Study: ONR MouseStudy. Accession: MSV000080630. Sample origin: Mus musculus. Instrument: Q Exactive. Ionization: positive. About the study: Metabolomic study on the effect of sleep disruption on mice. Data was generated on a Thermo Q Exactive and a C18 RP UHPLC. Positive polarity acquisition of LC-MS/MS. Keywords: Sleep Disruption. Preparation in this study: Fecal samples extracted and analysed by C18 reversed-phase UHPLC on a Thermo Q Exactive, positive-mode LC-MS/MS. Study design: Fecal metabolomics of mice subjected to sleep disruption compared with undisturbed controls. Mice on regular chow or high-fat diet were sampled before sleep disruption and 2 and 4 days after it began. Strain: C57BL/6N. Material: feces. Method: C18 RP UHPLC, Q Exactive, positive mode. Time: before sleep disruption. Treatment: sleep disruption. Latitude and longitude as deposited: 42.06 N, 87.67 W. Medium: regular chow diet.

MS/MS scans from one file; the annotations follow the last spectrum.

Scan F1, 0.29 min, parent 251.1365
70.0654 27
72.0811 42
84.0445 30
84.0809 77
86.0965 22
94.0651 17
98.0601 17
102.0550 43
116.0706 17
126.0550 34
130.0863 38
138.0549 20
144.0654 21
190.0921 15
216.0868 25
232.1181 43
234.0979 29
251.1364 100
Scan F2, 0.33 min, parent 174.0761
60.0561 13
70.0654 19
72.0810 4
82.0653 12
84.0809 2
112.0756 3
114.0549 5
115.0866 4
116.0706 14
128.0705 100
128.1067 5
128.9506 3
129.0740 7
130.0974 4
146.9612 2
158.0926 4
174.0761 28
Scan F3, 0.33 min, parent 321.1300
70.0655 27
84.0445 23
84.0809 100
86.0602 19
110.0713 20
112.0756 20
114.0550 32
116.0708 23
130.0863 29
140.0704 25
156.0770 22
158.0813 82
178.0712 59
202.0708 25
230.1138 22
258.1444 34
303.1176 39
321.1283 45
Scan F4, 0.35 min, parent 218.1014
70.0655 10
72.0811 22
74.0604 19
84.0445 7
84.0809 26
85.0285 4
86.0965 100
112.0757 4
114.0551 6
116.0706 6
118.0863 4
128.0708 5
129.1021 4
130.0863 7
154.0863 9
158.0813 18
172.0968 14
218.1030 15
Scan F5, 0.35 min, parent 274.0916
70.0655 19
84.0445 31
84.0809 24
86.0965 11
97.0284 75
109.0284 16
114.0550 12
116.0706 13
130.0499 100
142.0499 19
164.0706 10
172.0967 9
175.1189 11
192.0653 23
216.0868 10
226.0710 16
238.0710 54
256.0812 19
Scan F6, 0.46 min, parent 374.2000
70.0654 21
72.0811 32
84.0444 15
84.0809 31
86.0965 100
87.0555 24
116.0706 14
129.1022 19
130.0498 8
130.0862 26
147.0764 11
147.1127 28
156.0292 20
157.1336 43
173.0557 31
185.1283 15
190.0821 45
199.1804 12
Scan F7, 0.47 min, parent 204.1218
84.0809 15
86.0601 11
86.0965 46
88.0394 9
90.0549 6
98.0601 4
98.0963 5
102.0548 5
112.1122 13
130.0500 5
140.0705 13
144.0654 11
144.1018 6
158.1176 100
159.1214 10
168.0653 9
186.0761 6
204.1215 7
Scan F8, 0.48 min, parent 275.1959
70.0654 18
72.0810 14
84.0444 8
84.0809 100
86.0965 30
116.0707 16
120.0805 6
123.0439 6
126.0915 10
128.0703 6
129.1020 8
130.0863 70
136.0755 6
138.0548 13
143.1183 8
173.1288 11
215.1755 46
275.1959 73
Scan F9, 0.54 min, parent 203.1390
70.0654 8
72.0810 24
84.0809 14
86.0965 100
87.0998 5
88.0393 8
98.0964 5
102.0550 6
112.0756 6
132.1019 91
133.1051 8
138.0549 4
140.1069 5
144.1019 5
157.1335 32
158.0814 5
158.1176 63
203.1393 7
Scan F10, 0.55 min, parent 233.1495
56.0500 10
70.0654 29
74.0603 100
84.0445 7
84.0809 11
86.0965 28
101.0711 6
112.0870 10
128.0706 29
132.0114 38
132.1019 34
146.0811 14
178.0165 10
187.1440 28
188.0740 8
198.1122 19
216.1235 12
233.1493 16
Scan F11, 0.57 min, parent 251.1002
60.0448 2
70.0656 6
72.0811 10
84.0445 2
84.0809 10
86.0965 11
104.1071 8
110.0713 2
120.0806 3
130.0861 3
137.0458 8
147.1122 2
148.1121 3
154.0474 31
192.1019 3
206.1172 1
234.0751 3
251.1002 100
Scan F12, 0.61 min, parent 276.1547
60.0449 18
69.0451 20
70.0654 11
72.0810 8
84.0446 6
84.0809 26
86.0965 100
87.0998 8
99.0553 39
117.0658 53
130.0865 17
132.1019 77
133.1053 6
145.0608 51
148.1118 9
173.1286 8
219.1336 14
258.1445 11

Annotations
F1 (251.1365): Composition C11H20N2NaO3+; not identified further. Another ion of the same compound would help confirm this.
Annotated peaks: 70.0654: C4H8N+ | 72.0811: C4H10N+ | 84.0445: C4H6NO+ | 84.0809: C5H10N+ | 86.0965: C5H12N+ | 94.0651: C6H8N+ | 98.0601: C5H8NO+ | 102.0550: C4H8NO2+ | 116.0706: C5H10NO2+ | 126.0550: C6H8NO2+ | 130.0863: C6H12NO2+ | 138.0549: C7H8NO2+ | 144.0654: C6H10NO3+ | 251.1364: C11H20N2NaO3+ precursor
F2 (174.0761): C7H12NO4+; most likely C7H11NO4 as [M+H]+. No structure assigned.
Possible structures for C7H11NO4 [M+H]+ (probability): 2,6-Piperidinedicarboxylic acid, O=C(O)C1CCCC(C(=O)O)N1: 0.14 | none of these: 0.86
Annotated peaks: 70.0654: C4H8N+ | 72.0810: C4H10N+ | 82.0653: C5H8N+ | 114.0549: C5H8NO2+ | 116.0706: C5H10NO2+ | 128.0705: C6H10NO2+ | 174.0761: C7H12NO4+ precursor
F3 (321.1300): C12H21N2O8+; most likely C12H20N2O8 as [M+H]+. No structure assigned.
Possible structures for C12H20N2O8 [M+H]+ (probability): Mugineic acid, O=C(O)C(O)CCNC(C(=O)O)C(O)CN1CCC1C(=O)O: 0.41 | 3-epi-3-hydroxy-2'-deoxymugineic acid, O=C(O)C(O)CCNC(CCN1CC(O)C1C(=O)O)C(=O)O: 0.14 | none of these: 0.45
Annotated peaks: 70.0655: C4H8N+ | 84.0445: C4H6NO+ | 84.0809: C5H10N+ | 86.0602: C4H8NO+ | 112.0756: C6H10NO+ | 114.0550: C5H8NO2+ | 116.0708: C5H10NO2+ | 130.0863: C6H12NO2+ | 140.0704: C7H10NO2+ | 158.0813: C7H12NO3+ | 178.0712: C6H12NO5+ | 202.0708: C8H12NO5+ | 303.1176: C12H19N2O7+ | 321.1283: C12H21N2O8+ precursor
F4 (218.1014): Composition C9H16NO5+; not identified further. Class: Carboxylic acids and derivatives.
Annotated peaks: 70.0655: C4H8N+ | 72.0811: C4H10N+ | 74.0604: C3H8NO+ | 84.0445: C4H6NO+ | 84.0809: C5H10N+ | 85.0285: C4H5O2+ | 86.0965: C5H12N+ | 112.0757: C6H10NO+ | 114.0551: C5H8NO2+ | 116.0706: C5H10NO2+ | 118.0863: C5H12NO2+ | 128.0708: C6H10NO2+ | 130.0863: C6H12NO2+ | 154.0863: C8H12NO2+ | 158.0813: C7H12NO3+ | 172.0968: C8H14NO3+ | 218.1030: C9H16NO5+ precursor
F5 (274.0916): Composition C11H16NO7+; not identified further. Class: Carboxylic acids and derivatives.
Possible structures for C11H17NO8 [M+H-H2O]+ (probability): N-Fructosyl pyroglutamate, O=C(O)C1CCC(=O)N1CC1(O)OC(CO)C(O)C1O: 0.12 | O=C(O)C1CCC(=O)N1CC1(O)OCC(O)C(O)C1O: 0.07 | O=C(CN1C(=O)CCC1C(=O)O)C(O)C(O)C(O)CO: 0.04 | none of these: 0.77
Annotated peaks: 70.0655: C4H8N+ | 84.0445: C4H6NO+ | 84.0809: C5H10N+ | 86.0965: C5H12N+ | 97.0284: C5H5O2+ | 109.0284: C6H5O2+ | 114.0550: C5H8NO2+ | 116.0706: C5H10NO2+ | 130.0499: C5H8NO3+ | 142.0499: C6H8NO3+ | 164.0706: C9H10NO2+ | 172.0967: C8H14NO3+ | 192.0653: C10H10NO3+ | 216.0868: C9H14NO5+ | 226.0710: C10H12NO5+ | 238.0710: C11H12NO5+ | 256.0812: C11H14NO6+
F6 (374.2000): C15H28N5O6+; most likely C15H27N5O6 as [M+H]+. No structure assigned. Class: Polypeptides.
Annotated peaks: 70.0654: C4H8N+ | 72.0811: C4H10N+ | 84.0444: C4H6NO+ | 84.0809: C5H10N+ | 86.0965: C5H12N+ | 87.0555: C3H7N2O+ | 116.0706: C5H10NO2+ | 129.1022: C6H13N2O+ | 130.0498: C5H8NO3+ | 130.0862: C6H12NO2+ | 147.0764: C5H11N2O3+ | 147.1127: C6H15N2O2+ | 156.0292: C6H6NO4+ | 157.1336: C8H17N2O+ | 173.0557: C6H9N2O4+ | 185.1283: C9H17N2O2+ | 190.0821: C6H12N3O4+ | 199.1804: C11H23N2O+
F7 (204.1218): Composition C9H18NO4+; not identified further.
Annotated peaks: 84.0809: C5H10N+ | 86.0601: C4H8NO+ | 86.0965: C5H12N+ | 88.0394: C3H6NO2+ | 90.0549: C3H8NO2+ | 98.0601: C5H8NO+ | 98.0963: C6H12N+ | 102.0548: C4H8NO2+ | 112.1122: C7H14N+ | 130.0500: C5H8NO3+ | 140.0705: C7H10NO2+ | 144.0654: C6H10NO3+ | 144.1018: C7H14NO2+ | 158.1176: C8H16NO2+ | 204.1215: C9H18NO4+ precursor
F8 (275.1959): Best ion formula, uncertain: C13H27N2O4+.
Annotated peaks: 70.0654: C4H8N+ | 72.0810: C4H10N+ | 84.0444: C4H6NO+ | 84.0809: C5H10N+ | 86.0965: C5H12N+ | 116.0707: C5H10NO2+ | 120.0805: C8H10N+ | 123.0439: C7H7O2+ | 126.0915: C7H12NO+ | 128.0703: C6H10NO2+ | 129.1020: C6H13N2O+ | 130.0863: C6H12NO2+ | 136.0755: C8H10NO+ | 138.0548: C7H8NO2+ | 143.1183: C7H15N2O+ | 173.1288: C8H17N2O2+ | 215.1755: C11H23N2O2+ | 275.1959: C13H27N2O4+ precursor
F9 (203.1390): Level 3: related to the [M+H]+ ion of Gly-Ile, CCC(C)C(NC(=O)CN)C(=O)O, with +CH2 (+14.0157 Da). That gives C9H18N2O3 ([M+H]+). The link is tentative.
Annotated peaks: 70.0654: C4H8N+ | 72.0810: C4H10N+ | 84.0809: C5H10N+ | 86.0965: C5H12N+ | 88.0393: C3H6NO2+ | 98.0964: C6H12N+ | 102.0550: C4H8NO2+ | 132.1019: C6H14NO2+ | 140.1069: C8H14NO+ | 144.1019: C7H14NO2+ | 157.1335: C8H17N2O+ | 158.1176: C8H16NO2+ | 203.1393: C9H19N2O3+ precursor
F10 (233.1495): C10H21N2O4+; most likely C10H20N2O4 as [M+H]+. No structure assigned. Class: Carboxylic acids and derivatives.
Possible structures for C10H20N2O4 [M+H]+ (probability): Thr-Ile, CCC(C)C(NC(=O)C(N)C(C)O)C(=O)O: 0.09 | Threonylleucine, CC(C)CC(NC(=O)C(N)C(C)O)C(=O)O: 0.07 | none of these: 0.84
Annotated peaks: 56.0500: C3H6N+ | 70.0654: C4H8N+ | 74.0603: C3H8NO+ | 84.0445: C4H6NO+ | 84.0809: C5H10N+ | 86.0965: C5H12N+ | 101.0711: C4H9N2O+ | 128.0706: C6H10NO2+ | 132.1019: C6H14NO2+ | 146.0811: C6H12NO3+ | 187.1440: C9H19N2O2+ | 198.1122: C10H16NO3+ | 216.1235: C10H18NO4+ | 233.1493: C10H21N2O4+ precursor
F11 (251.1002): C10H16N2NaO4+; most likely C10H16N2O4 as [M+Na]+. No structure assigned.
Annotated peaks: 60.0448: C2H6NO+ | 70.0656: C4H8N+ | 72.0811: C4H10N+ | 84.0445: C4H6NO+ | 84.0809: C5H10N+ | 86.0965: C5H12N+ | 104.1071: C5H14NO+ | 120.0806: C8H10N+ | 130.0861: C6H12NO2+ | 147.1122: C6H15N2O2+ | 154.0474: C5H9NNaO3+ | 234.0751: C10H13NNaO4+ | 251.1002: C10H16N2NaO4+ precursor
F12 (276.1547): C11H22N3O5+; most likely C11H21N3O5 as [M+H]+. No structure assigned.
Possible structures for C11H21N3O5 [M+H]+ (probability): Gly-Ser-Leu, CC(C)CC(NC(=O)C(CO)NC(=O)CN)C(=O)O: 0.41 | Gly-Ser-Ile, CCC(C)C(NC(=O)C(CO)NC(=O)CN)C(=O)O: 0.06 | none of these: 0.53
Annotated peaks: 60.0449: C2H6NO+ | 69.0451: C3H5N2+ | 70.0654: C4H8N+ | 72.0810: C4H10N+ | 84.0446: C4H6NO+ | 84.0809: C5H10N+ | 86.0965: C5H12N+ | 99.0553: C4H7N2O+ | 117.0658: C4H9N2O2+ | 130.0865: C6H12NO2+ | 132.1019: C6H14NO2+ | 145.0608: C5H9N2O3+ | 148.1118: C10H14N+ | 173.1286: C8H17N2O2+ | 219.1336: C9H19N2O4+ | 258.1445: C11H20N3O4+
